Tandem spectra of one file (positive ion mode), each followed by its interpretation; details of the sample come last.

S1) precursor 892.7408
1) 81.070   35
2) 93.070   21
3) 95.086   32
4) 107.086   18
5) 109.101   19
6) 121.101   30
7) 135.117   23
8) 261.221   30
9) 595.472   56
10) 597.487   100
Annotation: Lipid: TG 54:8 (C57H94O6, [M+NH4]+). Retention time: 28.0 min.

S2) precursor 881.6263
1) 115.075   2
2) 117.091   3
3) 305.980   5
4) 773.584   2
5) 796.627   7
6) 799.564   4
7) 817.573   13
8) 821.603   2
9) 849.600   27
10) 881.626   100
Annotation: No annotation. Retention time: 28.0 min.

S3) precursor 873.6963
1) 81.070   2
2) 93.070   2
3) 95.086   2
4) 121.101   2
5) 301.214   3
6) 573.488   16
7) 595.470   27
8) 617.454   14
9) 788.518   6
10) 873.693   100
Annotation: Peaks explained: 617.454 C39H62NaO4+, 301.214 C18H30NaO2+. Likely formula C55H94O6 ([M+Na]+, ion C55H94NaO6+). Class: Glycerolipids. Retention time: 28.0 min.

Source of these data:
Organism or sample type: Euploea core
MS platform: Q Exactive
Study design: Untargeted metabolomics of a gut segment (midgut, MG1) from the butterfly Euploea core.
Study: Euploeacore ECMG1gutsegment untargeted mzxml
